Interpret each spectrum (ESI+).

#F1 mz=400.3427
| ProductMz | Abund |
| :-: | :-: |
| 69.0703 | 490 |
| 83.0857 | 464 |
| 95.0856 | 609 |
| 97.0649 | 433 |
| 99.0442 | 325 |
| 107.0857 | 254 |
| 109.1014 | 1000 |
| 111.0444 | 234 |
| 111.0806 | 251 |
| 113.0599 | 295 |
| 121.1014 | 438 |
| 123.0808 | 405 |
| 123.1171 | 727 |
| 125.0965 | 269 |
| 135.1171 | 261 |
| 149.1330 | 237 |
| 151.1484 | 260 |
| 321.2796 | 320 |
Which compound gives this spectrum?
Composition C23H46NO4+; not identified further. Estimated probability 1.00. Retention time: 5.5 min.
Peak formulas, by exact mass: 69.0703: C5H9+ | 83.0857: C6H11+ | 95.0856: C7H11+ | 97.0649: C6H9O+ | 99.0442: C5H7O2+ | 107.0857: C8H11+ | 109.1014: C8H13+ | 111.0444: C6H7O2+ | 111.0806: C7H11O+ | 113.0599: C6H9O2+ | 123.1171: C9H15+ | 125.0965: C8H13O+ | 135.1171: C10H15+ | 149.1330: C11H17+ | 151.1484: C11H19+ | 321.2796: C21H37O2+ (loss of C2H9NO2)

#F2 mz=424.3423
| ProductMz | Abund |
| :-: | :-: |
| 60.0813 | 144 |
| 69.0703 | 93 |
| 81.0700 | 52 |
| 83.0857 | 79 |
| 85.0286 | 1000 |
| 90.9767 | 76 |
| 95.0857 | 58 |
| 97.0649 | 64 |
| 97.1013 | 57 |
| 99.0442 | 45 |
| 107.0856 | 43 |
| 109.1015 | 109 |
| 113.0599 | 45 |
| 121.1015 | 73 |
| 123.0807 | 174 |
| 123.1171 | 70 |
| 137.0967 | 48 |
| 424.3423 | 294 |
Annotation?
Composition C25H46NO4+; not identified further. Estimated probability 1.00. Retention time: 5.2 min.
Peak formulas, by exact mass: 60.0813: C3H10N+ | 69.0703: C5H9+ | 81.0700: C6H9+ | 83.0857: C6H11+ | 85.0286: C4H5O2+ | 95.0857: C7H11+ | 97.0649: C6H9O+ | 97.1013: C7H13+ | 99.0442: C5H7O2+ | 107.0856: C8H11+ | 109.1015: C8H13+ | 113.0599: C6H9O2+ | 123.1171: C9H15+ | 424.3423: C25H46NO4+ (precursor)

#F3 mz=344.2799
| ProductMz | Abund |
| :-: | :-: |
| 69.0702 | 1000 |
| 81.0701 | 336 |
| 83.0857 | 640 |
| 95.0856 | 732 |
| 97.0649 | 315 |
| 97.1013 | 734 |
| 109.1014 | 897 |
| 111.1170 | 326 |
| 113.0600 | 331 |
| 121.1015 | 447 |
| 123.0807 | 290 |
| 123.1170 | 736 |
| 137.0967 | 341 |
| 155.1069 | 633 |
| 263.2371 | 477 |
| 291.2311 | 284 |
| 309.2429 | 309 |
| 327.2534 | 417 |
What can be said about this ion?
Composition C19H38NO4+; not identified further. Estimated probability 1.00. Retention time: 5.2 min.
Peak formulas, by exact mass: 69.0702: C5H9+ | 81.0701: C6H9+ | 83.0857: C6H11+ | 95.0856: C7H11+ | 97.0649: C6H9O+ | 97.1013: C7H13+ | 109.1014: C8H13+ | 111.1170: C8H15+ | 113.0600: C6H9O2+ | 123.1170: C9H15+ | 155.1069: C9H15O2+ | 263.2371: C18H31O+ (loss of CH7NO3) | 309.2429: C19H33O3+ (loss of H2O + NH3) | 327.2534: C19H35O4+ (loss of NH3)

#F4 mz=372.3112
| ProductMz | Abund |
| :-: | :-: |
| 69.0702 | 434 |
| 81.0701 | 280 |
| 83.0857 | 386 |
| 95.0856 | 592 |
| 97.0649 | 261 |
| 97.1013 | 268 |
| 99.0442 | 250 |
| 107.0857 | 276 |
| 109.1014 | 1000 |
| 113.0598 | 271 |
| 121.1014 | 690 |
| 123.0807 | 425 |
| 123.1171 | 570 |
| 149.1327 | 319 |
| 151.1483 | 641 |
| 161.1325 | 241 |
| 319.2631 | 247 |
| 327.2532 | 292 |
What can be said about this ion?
Composition C21H42NO4+; not identified further. Estimated probability 1.00. Retention time: 5.2 min.
Peak formulas, by exact mass: 69.0702: C5H9+ | 81.0701: C6H9+ | 83.0857: C6H11+ | 95.0856: C7H11+ | 97.0649: C6H9O+ | 97.1013: C7H13+ | 99.0442: C5H7O2+ | 107.0857: C8H11+ | 109.1014: C8H13+ | 113.0598: C6H9O2+ | 123.1171: C9H15+ | 149.1327: C11H17+ | 151.1483: C11H19+ | 161.1325: C12H17+ | 319.2631: C21H35O2+ (loss of 2 H2O + NH3) | 327.2532: C19H35O4+ (loss of C2H7N)

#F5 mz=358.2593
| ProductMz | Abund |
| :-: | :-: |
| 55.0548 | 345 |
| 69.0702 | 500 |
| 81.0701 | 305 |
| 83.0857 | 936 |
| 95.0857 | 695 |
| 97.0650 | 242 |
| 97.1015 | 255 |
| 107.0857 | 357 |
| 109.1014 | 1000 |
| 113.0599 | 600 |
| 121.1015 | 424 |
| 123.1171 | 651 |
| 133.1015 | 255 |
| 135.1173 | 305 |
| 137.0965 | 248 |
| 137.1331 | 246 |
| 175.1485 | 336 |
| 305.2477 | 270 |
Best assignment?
Best ion formula, uncertain: C19H36NO5+. Estimated probability 0.56. Retention time: 5.5 min.
Peak formulas, by exact mass: 55.0548: C4H7+ | 69.0702: C5H9+ | 81.0701: C6H9+ | 83.0857: C6H11+ | 95.0857: C7H11+ | 97.0650: C6H9O+ | 97.1015: C7H13+ | 107.0857: C8H11+ | 109.1014: C8H13+ | 113.0599: C6H9O2+ | 123.1171: C9H15+ | 133.1015: C10H13+ | 135.1173: C10H15+ | 137.1331: C10H17+ | 175.1485: C13H19+

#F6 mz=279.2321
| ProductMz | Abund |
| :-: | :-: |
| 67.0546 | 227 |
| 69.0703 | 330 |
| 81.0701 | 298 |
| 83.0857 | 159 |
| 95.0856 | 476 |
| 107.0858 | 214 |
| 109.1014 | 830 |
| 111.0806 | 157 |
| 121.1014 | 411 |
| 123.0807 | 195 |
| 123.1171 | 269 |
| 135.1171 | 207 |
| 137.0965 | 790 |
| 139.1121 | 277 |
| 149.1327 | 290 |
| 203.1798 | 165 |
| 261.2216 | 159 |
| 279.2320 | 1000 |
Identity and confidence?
Composition C18H31O2+; not identified further. Estimated probability 0.99. Retention time: 5.3 min.
Peak formulas, by exact mass: 67.0546: C5H7+ | 69.0703: C5H9+ | 81.0701: C6H9+ | 83.0857: C6H11+ | 95.0856: C7H11+ | 107.0858: C8H11+ | 109.1014: C8H13+ | 111.0806: C7H11O+ | 123.1171: C9H15+ | 135.1171: C10H15+ | 139.1121: C9H15O+ | 149.1327: C11H17+ | 203.1798: C15H23+ (loss of C3H8O2) | 261.2216: C18H29O+ (loss of H2O) | 279.2320: C18H31O2+ (precursor)

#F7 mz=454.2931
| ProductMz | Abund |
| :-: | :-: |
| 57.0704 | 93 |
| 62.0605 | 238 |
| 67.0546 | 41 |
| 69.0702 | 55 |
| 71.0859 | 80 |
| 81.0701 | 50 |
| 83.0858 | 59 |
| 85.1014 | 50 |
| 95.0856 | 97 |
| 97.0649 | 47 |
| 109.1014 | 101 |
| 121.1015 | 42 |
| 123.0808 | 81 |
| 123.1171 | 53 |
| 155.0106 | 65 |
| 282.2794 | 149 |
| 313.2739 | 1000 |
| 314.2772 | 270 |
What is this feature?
LPE 16:0, C21H44NO7P, [M+H]+; lysophosphatidylethanolamine by its class-specific fragments. Retention time: 5.2 min.
Peak formulas, by exact mass: 57.0704: C4H9+ | 62.0605: C2H8NO+ | 67.0546: C5H7+ | 69.0702: C5H9+ | 71.0859: C5H11+ | 81.0701: C6H9+ | 83.0858: C6H11+ | 85.1014: C6H13+ | 95.0856: C7H11+ | 97.0649: C6H9O+ | 109.1014: C8H13+ | 123.1171: C9H15+ | 155.0106: C3H8O5P+ | 282.2794: C18H36NO+ | 313.2739: C19H37O3+

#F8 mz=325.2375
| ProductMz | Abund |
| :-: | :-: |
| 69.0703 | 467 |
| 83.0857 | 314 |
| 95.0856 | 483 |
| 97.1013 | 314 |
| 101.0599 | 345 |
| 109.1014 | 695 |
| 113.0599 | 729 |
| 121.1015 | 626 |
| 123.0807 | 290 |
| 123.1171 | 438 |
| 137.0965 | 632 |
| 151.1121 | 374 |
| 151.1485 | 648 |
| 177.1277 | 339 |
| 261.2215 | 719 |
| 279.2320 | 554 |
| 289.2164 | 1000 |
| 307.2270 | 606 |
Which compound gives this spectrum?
Composition C19H33O4+; not identified further. Estimated probability 0.98. Retention time: 5.1 min.
Peak formulas, by exact mass: 69.0703: C5H9+ | 83.0857: C6H11+ | 95.0856: C7H11+ | 97.1013: C7H13+ | 101.0599: C5H9O2+ | 109.1014: C8H13+ | 113.0599: C6H9O2+ | 123.1171: C9H15+ | 151.1121: C10H15O+ | 151.1485: C11H19+ | 177.1277: C12H17O+ | 261.2215: C18H29O+ (loss of CH2O2 + H2O) | 279.2320: C18H31O2+ (loss of CH2O2) | 289.2164: C19H29O2+ (loss of 2 H2O) | 307.2270: C19H31O3+ (loss of H2O)

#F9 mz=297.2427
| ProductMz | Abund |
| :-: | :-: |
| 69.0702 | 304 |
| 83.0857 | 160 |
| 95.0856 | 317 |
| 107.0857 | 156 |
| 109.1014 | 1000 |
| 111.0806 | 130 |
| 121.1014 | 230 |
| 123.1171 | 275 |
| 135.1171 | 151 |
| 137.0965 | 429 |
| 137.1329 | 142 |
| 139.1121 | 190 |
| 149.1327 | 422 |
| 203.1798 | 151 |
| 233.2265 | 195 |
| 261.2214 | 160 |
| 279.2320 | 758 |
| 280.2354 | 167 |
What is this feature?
Composition C18H33O3+; not identified further. Estimated probability 1.00. Retention time: 5.4 min.
Peak formulas, by exact mass: 69.0702: C5H9+ | 83.0857: C6H11+ | 95.0856: C7H11+ | 107.0857: C8H11+ | 109.1014: C8H13+ | 111.0806: C7H11O+ | 123.1171: C9H15+ | 135.1171: C10H15+ | 137.1329: C10H17+ | 139.1121: C9H15O+ | 149.1327: C11H17+ | 203.1798: C15H23+ (loss of C3H10O3) | 233.2265: C17H29+ (loss of CH2O2 + H2O) | 261.2214: C18H29O+ (loss of 2 H2O) | 279.2320: C18H31O2+ (loss of H2O)

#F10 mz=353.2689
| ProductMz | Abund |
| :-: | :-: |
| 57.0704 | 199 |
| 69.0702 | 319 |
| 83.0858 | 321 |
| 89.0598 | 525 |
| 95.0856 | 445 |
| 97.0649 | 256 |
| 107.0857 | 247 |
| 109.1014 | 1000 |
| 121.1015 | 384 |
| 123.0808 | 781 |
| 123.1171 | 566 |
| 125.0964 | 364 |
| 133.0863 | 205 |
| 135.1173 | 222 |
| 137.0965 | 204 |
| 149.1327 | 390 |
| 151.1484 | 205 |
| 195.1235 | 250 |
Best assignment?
C21H37O4+; most likely C21H36O4 as [M+H]+. No structure assigned. Estimated probability 0.98. Retention time: 5.4 min.
Peak formulas, by exact mass: 57.0704: C4H9+ | 69.0702: C5H9+ | 83.0858: C6H11+ | 95.0856: C7H11+ | 97.0649: C6H9O+ | 107.0857: C8H11+ | 109.1014: C8H13+ | 123.1171: C9H15+ | 125.0964: C8H13O+ | 135.1173: C10H15+ | 149.1327: C11H17+ | 151.1484: C11H19+

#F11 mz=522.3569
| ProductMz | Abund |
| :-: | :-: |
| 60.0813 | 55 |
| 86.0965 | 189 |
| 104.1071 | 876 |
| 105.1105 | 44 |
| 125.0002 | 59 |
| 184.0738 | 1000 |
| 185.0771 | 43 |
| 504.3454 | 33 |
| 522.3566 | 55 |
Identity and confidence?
Lipid: LPC 18:1 (C26H52NO7P, [M+H]+). Retention time: 5.4 min.
Peak formulas, by exact mass: 60.0813: C3H10N+ | 86.0965: C5H12N+ | 104.1071: C5H14NO+ | 125.0002: C2H6O4P+ | 184.0738: C5H15NO4P+ | 522.3566: C26H53NO7P+ (precursor)

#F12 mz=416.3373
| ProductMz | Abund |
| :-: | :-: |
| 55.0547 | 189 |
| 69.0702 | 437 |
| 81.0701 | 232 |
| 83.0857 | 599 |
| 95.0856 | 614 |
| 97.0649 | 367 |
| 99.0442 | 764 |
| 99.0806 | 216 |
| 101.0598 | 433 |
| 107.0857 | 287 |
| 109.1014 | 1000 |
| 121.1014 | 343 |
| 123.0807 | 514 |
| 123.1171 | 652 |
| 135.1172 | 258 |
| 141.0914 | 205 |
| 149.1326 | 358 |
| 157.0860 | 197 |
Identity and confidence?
Composition C23H46NO5+; not identified further. Estimated probability 0.98. Retention time: 5.3 min.
Peak formulas, by exact mass: 55.0547: C4H7+ | 69.0702: C5H9+ | 81.0701: C6H9+ | 83.0857: C6H11+ | 95.0856: C7H11+ | 97.0649: C6H9O+ | 99.0442: C5H7O2+ | 99.0806: C6H11O+ | 101.0598: C5H9O2+ | 107.0857: C8H11+ | 109.1014: C8H13+ | 123.1171: C9H15+ | 135.1172: C10H15+ | 141.0914: C8H13O2+ | 149.1326: C11H17+ | 157.0860: C8H13O3+

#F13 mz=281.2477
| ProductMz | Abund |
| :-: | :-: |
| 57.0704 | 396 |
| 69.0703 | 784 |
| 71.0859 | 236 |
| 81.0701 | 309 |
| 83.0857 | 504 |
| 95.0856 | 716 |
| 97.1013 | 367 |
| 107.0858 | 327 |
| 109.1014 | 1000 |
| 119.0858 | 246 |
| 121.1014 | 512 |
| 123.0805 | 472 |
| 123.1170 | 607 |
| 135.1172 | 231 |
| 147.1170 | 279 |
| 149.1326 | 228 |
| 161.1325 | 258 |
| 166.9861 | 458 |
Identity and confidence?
Composition C18H33O2+; not identified further. Estimated probability 1.00. Retention time: 5.3 min.
Peak formulas, by exact mass: 57.0704: C4H9+ | 69.0703: C5H9+ | 71.0859: C5H11+ | 81.0701: C6H9+ | 83.0857: C6H11+ | 95.0856: C7H11+ | 97.1013: C7H13+ | 107.0858: C8H11+ | 109.1014: C8H13+ | 119.0858: C9H11+ | 123.1170: C9H15+ | 135.1172: C10H15+ | 147.1170: C11H15+ | 149.1326: C11H17+

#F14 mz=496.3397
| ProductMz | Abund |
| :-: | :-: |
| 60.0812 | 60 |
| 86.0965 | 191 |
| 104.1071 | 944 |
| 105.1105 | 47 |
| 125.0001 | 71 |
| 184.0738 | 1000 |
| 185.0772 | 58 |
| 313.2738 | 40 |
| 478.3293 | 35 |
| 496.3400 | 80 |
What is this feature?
Fragments are those of a lysophosphatidylcholine. Mass fits LPC 16:0, C24H50NO7P, as [M+H]+. The spectrum gives chain length, not branching or attachment site. Retention time: 5.2 min.
Peak formulas, by exact mass: 60.0812: C3H10N+ | 86.0965: C5H12N+ | 104.1071: C5H14NO+ | 125.0001: C2H6O4P+ | 184.0738: C5H15NO4P+ | 313.2738: C19H37O3+ | 496.3400: C24H51NO7P+ (precursor)

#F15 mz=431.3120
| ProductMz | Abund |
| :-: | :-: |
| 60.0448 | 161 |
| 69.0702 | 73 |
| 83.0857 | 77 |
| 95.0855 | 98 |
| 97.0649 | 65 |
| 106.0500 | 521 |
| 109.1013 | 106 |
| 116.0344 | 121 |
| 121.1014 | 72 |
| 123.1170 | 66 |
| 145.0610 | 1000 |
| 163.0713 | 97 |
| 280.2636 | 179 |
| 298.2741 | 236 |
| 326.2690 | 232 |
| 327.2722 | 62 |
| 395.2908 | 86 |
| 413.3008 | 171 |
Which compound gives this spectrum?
C22H43N2O6+; most likely C22H42N2O6 as [M+H]+. No structure assigned. Likely class: Carboxylic acids and derivatives. Estimated probability 0.98. Retention time: 5.3 min.
Candidates for C22H42N2O6 [M+H]+, with the chance of each: N-3-hydroxy-13-methyl-hexadecanoyl glycyl-serine, CC(C)CCCCCCCCCCCC(O)CC(=O)NCC(=O)NC(CO)C(=O)O: 0.30 | CCCCCCCCCCCCCCC(O)CC(=O)NCC(=O)NC(CO)C(=O)O (in silico): 0.03 | CCCC(C)CCCCCCCCCC(O)CC(=O)NCC(=O)NC(CO)C(=O)O: 0.03 | something else: 0.64
Peak formulas, by exact mass: 60.0448: C2H6NO+ | 69.0702: C5H9+ | 83.0857: C6H11+ | 95.0855: C7H11+ | 97.0649: C6H9O+ | 106.0500: C3H8NO3+ | 109.1013: C8H13+ | 116.0344: C4H6NO3+ | 123.1170: C9H15+ | 145.0610: C5H9N2O3+ | 163.0713: C5H11N2O4+ | 280.2636: C18H34NO+ | 298.2741: C18H36NO2+ | 326.2690: C19H36NO3+ | 395.2908: C22H39N2O4+ (loss of 2 H2O) | 413.3008: C22H41N2O5+ (loss of H2O)

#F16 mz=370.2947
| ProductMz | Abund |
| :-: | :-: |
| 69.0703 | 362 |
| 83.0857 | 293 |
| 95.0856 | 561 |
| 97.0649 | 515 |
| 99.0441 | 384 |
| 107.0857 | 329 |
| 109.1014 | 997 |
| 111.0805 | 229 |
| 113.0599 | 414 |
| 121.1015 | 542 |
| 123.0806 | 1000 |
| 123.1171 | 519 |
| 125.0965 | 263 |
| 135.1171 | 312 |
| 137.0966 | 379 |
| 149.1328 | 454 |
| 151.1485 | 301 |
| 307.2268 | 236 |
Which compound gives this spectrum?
Composition C21H40NO4+; not identified further. Estimated probability 1.00. Retention time: 5.1 min.
Peak formulas, by exact mass: 69.0703: C5H9+ | 83.0857: C6H11+ | 95.0856: C7H11+ | 97.0649: C6H9O+ | 99.0441: C5H7O2+ | 107.0857: C8H11+ | 109.1014: C8H13+ | 111.0805: C7H11O+ | 113.0599: C6H9O2+ | 123.1171: C9H15+ | 125.0965: C8H13O+ | 135.1171: C10H15+ | 149.1328: C11H17+ | 151.1485: C11H19+ | 307.2268: C19H31O3+ (loss of C2H9NO)

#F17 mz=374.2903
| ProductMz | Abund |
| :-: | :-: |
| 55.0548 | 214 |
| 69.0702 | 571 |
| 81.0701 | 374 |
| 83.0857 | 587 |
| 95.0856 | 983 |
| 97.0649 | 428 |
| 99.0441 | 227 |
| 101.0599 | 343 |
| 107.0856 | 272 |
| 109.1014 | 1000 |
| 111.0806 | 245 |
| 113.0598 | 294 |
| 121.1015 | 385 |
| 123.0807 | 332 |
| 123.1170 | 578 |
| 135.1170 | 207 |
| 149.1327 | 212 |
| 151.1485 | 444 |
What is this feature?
C20H40NO5+; most likely C20H36O5 as [M+NH4]+. No structure assigned. Estimated probability 0.95. Retention time: 5.1 min.
Peak formulas, by exact mass: 55.0548: C4H7+ | 69.0702: C5H9+ | 81.0701: C6H9+ | 83.0857: C6H11+ | 95.0856: C7H11+ | 97.0649: C6H9O+ | 99.0441: C5H7O2+ | 101.0599: C5H9O2+ | 107.0856: C8H11+ | 109.1014: C8H13+ | 111.0806: C7H11O+ | 113.0598: C6H9O2+ | 123.1170: C9H15+ | 135.1170: C10H15+ | 149.1327: C11H17+ | 151.1485: C11H19+

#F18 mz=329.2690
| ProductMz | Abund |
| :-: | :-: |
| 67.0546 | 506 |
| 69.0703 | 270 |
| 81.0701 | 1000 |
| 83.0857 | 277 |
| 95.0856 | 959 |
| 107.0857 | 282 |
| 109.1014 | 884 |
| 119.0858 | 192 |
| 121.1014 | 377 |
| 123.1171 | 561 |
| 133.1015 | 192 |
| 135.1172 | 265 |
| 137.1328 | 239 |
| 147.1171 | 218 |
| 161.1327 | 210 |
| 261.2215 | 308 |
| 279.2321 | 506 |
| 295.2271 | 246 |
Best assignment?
C19H37O4+; most likely C19H36O4 as [M+H]+. No structure assigned. Estimated probability 0.77. Retention time: 5.3 min.
Peak formulas, by exact mass: 67.0546: C5H7+ | 69.0703: C5H9+ | 81.0701: C6H9+ | 83.0857: C6H11+ | 95.0856: C7H11+ | 107.0857: C8H11+ | 109.1014: C8H13+ | 119.0858: C9H11+ | 123.1171: C9H15+ | 133.1015: C10H13+ | 135.1172: C10H15+ | 137.1328: C10H17+ | 147.1171: C11H15+ | 161.1327: C12H17+ | 261.2215: C18H29O+ (loss of CH8O3) | 279.2321: C18H31O2+ (loss of CH6O2) | 295.2271: C18H31O3+ (loss of CH6O)

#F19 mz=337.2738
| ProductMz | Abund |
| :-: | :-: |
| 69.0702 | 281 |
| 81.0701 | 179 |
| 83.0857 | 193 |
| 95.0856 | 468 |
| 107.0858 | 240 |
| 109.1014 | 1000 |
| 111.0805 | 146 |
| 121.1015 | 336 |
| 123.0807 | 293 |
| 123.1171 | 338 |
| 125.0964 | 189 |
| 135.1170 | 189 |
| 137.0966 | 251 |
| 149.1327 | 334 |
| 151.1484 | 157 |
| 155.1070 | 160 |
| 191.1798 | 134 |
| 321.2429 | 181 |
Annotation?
Composition C21H37O3+; not identified further. Estimated probability 0.99. Retention time: 5.3 min.
Peak formulas, by exact mass: 69.0702: C5H9+ | 81.0701: C6H9+ | 83.0857: C6H11+ | 95.0856: C7H11+ | 107.0858: C8H11+ | 109.1014: C8H13+ | 111.0805: C7H11O+ | 123.1171: C9H15+ | 125.0964: C8H13O+ | 135.1170: C10H15+ | 149.1327: C11H17+ | 151.1484: C11H19+ | 155.1070: C9H15O2+ | 191.1798: C14H23+ | 321.2429: C20H33O3+ (loss of CH4)

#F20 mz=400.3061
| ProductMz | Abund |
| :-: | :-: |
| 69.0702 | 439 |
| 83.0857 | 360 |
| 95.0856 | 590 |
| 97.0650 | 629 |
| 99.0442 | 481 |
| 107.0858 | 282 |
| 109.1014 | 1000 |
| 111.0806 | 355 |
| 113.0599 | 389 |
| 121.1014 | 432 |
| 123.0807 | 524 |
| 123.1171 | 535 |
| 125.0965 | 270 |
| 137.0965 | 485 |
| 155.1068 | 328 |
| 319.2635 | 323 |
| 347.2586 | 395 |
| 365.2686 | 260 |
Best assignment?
Composition C22H42NO5+; not identified further. Estimated probability 1.00. Retention time: 5.2 min.
Peak formulas, by exact mass: 69.0702: C5H9+ | 83.0857: C6H11+ | 95.0856: C7H11+ | 97.0650: C6H9O+ | 99.0442: C5H7O2+ | 107.0858: C8H11+ | 109.1014: C8H13+ | 111.0806: C7H11O+ | 113.0599: C6H9O2+ | 123.1171: C9H15+ | 125.0965: C8H13O+ | 155.1068: C9H15O2+ | 319.2635: C21H35O2+ (loss of CH7NO3) | 347.2586: C22H35O3+ (loss of 2 H2O + NH3) | 365.2686: C22H37O4+ (loss of H2O + NH3)

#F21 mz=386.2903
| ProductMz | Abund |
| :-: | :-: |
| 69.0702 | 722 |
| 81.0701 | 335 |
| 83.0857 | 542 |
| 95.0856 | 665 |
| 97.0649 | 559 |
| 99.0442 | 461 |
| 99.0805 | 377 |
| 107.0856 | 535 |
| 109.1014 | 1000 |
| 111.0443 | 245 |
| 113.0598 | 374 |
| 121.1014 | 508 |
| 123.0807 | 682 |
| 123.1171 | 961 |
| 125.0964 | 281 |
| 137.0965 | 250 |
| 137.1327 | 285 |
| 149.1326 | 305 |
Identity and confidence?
Composition C21H40NO5+; not identified further. Estimated probability 0.99. Retention time: 5.3 min.
Peak formulas, by exact mass: 69.0702: C5H9+ | 81.0701: C6H9+ | 83.0857: C6H11+ | 95.0856: C7H11+ | 97.0649: C6H9O+ | 99.0442: C5H7O2+ | 99.0805: C6H11O+ | 107.0856: C8H11+ | 109.1014: C8H13+ | 111.0443: C6H7O2+ | 113.0598: C6H9O2+ | 123.1171: C9H15+ | 125.0964: C8H13O+ | 137.1327: C10H17+ | 149.1326: C11H17+

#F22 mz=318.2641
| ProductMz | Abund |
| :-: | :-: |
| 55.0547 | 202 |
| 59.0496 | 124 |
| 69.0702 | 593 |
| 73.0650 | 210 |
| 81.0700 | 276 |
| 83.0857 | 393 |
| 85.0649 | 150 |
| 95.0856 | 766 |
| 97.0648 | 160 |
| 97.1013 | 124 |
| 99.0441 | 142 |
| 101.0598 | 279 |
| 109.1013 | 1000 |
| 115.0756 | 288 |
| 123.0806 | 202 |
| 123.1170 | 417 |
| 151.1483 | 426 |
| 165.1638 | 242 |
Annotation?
Composition C17H36NO4+; not identified further. Estimated probability 0.98. Retention time: 5.0 min.
Peak formulas, by exact mass: 55.0547: C4H7+ | 59.0496: C3H7O+ | 69.0702: C5H9+ | 73.0650: C4H9O+ | 81.0700: C6H9+ | 83.0857: C6H11+ | 85.0649: C5H9O+ | 95.0856: C7H11+ | 97.0648: C6H9O+ | 97.1013: C7H13+ | 99.0441: C5H7O2+ | 101.0598: C5H9O2+ | 109.1013: C8H13+ | 115.0756: C6H11O2+ | 123.1170: C9H15+ | 151.1483: C11H19+ | 165.1638: C12H21+

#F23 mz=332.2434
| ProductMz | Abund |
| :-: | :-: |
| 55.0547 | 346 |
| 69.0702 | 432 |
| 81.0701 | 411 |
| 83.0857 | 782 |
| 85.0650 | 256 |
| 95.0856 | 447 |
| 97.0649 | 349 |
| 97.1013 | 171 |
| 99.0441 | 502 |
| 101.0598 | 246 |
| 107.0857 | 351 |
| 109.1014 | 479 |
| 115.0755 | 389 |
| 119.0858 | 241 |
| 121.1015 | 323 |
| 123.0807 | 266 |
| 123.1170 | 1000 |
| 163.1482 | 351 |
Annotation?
Composition C17H34NO5+; not identified further. Estimated probability 0.97. Retention time: 5.1 min.
Peak formulas, by exact mass: 55.0547: C4H7+ | 69.0702: C5H9+ | 81.0701: C6H9+ | 83.0857: C6H11+ | 85.0650: C5H9O+ | 95.0856: C7H11+ | 97.0649: C6H9O+ | 97.1013: C7H13+ | 99.0441: C5H7O2+ | 101.0598: C5H9O2+ | 107.0857: C8H11+ | 109.1014: C8H13+ | 115.0755: C6H11O2+ | 119.0858: C9H11+ | 123.1170: C9H15+ | 163.1482: C12H19+

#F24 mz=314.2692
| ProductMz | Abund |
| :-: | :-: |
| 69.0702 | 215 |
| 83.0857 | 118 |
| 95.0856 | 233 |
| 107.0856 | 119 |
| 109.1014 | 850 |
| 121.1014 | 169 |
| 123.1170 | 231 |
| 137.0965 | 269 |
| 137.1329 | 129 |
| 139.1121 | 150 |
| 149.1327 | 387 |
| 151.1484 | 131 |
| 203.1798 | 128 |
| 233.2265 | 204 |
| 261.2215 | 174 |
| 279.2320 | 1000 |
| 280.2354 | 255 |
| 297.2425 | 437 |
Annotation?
Composition C18H36NO3+; not identified further. Estimated probability 1.00. Retention time: 5.3 min.
Peak formulas, by exact mass: 69.0702: C5H9+ | 83.0857: C6H11+ | 95.0856: C7H11+ | 107.0856: C8H11+ | 109.1014: C8H13+ | 123.1170: C9H15+ | 137.1329: C10H17+ | 139.1121: C9H15O+ | 149.1327: C11H17+ | 151.1484: C11H19+ | 203.1798: C15H23+ | 233.2265: C17H29+ (loss of CH7NO3) | 261.2215: C18H29O+ (loss of 2 H2O + NH3) | 279.2320: C18H31O2+ (loss of H2O + NH3) | 297.2425: C18H33O3+ (loss of NH3)

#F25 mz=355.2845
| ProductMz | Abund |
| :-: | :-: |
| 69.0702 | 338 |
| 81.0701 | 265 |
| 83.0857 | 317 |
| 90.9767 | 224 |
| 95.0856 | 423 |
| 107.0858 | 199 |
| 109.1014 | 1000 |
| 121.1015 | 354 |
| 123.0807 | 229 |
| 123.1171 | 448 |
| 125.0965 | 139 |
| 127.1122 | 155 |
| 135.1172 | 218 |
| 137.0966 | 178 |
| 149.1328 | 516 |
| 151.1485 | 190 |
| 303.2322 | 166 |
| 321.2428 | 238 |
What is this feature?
C21H39O4+; most likely C21H38O4 as [M+H]+. No structure assigned. Estimated probability 0.78. Retention time: 5.3 min.
Peak formulas, by exact mass: 69.0702: C5H9+ | 81.0701: C6H9+ | 83.0857: C6H11+ | 95.0856: C7H11+ | 107.0858: C8H11+ | 109.1014: C8H13+ | 123.1171: C9H15+ | 125.0965: C8H13O+ | 127.1122: C8H15O+ | 135.1172: C10H15+ | 149.1328: C11H17+ | 151.1485: C11H19+ | 303.2322: C20H31O2+ (loss of CH8O2) | 321.2428: C20H33O3+ (loss of CH6O)

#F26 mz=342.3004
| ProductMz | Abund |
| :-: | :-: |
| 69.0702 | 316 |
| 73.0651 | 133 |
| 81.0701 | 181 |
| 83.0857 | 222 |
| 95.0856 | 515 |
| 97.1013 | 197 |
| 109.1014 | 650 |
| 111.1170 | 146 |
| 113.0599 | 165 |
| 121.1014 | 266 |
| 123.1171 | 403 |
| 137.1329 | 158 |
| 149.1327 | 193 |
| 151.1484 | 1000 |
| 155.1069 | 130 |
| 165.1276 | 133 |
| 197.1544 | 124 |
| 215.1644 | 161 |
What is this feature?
C20H40NO3+; most likely C20H36O3 as [M+NH4]+. No structure assigned. Estimated probability 0.95. Retention time: 5.3 min.
Peak formulas, by exact mass: 69.0702: C5H9+ | 73.0651: C4H9O+ | 81.0701: C6H9+ | 83.0857: C6H11+ | 95.0856: C7H11+ | 97.1013: C7H13+ | 109.1014: C8H13+ | 111.1170: C8H15+ | 113.0599: C6H9O2+ | 123.1171: C9H15+ | 137.1329: C10H17+ | 149.1327: C11H17+ | 151.1484: C11H19+ | 155.1069: C9H15O2+ | 165.1276: C11H17O+ | 197.1544: C12H21O2+ | 215.1644: C12H23O3+

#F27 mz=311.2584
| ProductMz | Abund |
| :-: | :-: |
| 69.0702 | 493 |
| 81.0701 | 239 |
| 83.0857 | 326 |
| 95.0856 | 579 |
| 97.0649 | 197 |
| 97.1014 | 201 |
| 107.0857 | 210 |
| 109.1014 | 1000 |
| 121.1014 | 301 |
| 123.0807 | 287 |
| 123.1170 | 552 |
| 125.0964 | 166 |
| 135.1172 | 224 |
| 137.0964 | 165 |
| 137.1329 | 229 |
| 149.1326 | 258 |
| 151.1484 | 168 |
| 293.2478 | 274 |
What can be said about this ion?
Composition C19H35O3+; not identified further. Estimated probability 1.00. Retention time: 5.4 min.
Peak formulas, by exact mass: 69.0702: C5H9+ | 81.0701: C6H9+ | 83.0857: C6H11+ | 95.0856: C7H11+ | 97.0649: C6H9O+ | 97.1014: C7H13+ | 107.0857: C8H11+ | 109.1014: C8H13+ | 123.1170: C9H15+ | 125.0964: C8H13O+ | 135.1172: C10H15+ | 137.1329: C10H17+ | 149.1326: C11H17+ | 151.1484: C11H19+ | 293.2478: C19H33O2+ (loss of H2O)

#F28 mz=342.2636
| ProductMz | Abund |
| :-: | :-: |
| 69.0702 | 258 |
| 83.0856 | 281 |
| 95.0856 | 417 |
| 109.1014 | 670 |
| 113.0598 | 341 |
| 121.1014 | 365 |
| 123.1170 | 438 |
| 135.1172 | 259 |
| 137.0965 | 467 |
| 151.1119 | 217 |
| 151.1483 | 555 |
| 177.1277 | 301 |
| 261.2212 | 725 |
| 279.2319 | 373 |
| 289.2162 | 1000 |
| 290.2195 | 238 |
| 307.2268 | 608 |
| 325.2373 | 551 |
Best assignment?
Composition C19H36NO4+; not identified further. Estimated probability 1.00. Retention time: 5.0 min.
Peak formulas, by exact mass: 69.0702: C5H9+ | 83.0856: C6H11+ | 95.0856: C7H11+ | 109.1014: C8H13+ | 113.0598: C6H9O2+ | 123.1170: C9H15+ | 135.1172: C10H15+ | 151.1119: C10H15O+ | 151.1483: C11H19+ | 177.1277: C12H17O+ | 261.2212: C18H29O+ (loss of CH7NO3) | 279.2319: C18H31O2+ (loss of CH5NO2) | 289.2162: C19H29O2+ (loss of 2 H2O + NH3) | 307.2268: C19H31O3+ (loss of H2O + NH3) | 325.2373: C19H33O4+ (loss of NH3)

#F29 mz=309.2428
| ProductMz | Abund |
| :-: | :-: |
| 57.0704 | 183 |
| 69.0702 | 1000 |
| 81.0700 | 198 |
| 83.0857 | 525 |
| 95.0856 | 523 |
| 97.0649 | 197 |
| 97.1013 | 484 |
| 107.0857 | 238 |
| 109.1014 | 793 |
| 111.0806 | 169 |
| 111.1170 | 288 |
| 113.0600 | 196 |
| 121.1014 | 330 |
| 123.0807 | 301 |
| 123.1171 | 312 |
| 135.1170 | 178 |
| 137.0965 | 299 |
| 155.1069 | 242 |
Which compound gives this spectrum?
Composition C19H33O3+; not identified further. Estimated probability 1.00. Retention time: 5.2 min.
Peak formulas, by exact mass: 57.0704: C4H9+ | 69.0702: C5H9+ | 81.0700: C6H9+ | 83.0857: C6H11+ | 95.0856: C7H11+ | 97.0649: C6H9O+ | 97.1013: C7H13+ | 107.0857: C8H11+ | 109.1014: C8H13+ | 111.0806: C7H11O+ | 111.1170: C8H15+ | 113.0600: C6H9O2+ | 123.1171: C9H15+ | 135.1170: C10H15+ | 155.1069: C9H15O2+

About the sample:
Organism or sample type: Mus musculus
Instrument: Q Exactive
Sample: treatment: mono-colonized with Bacteroides uniformis; material: feces
Data set: Mono-Colonized GF Reporter Mice
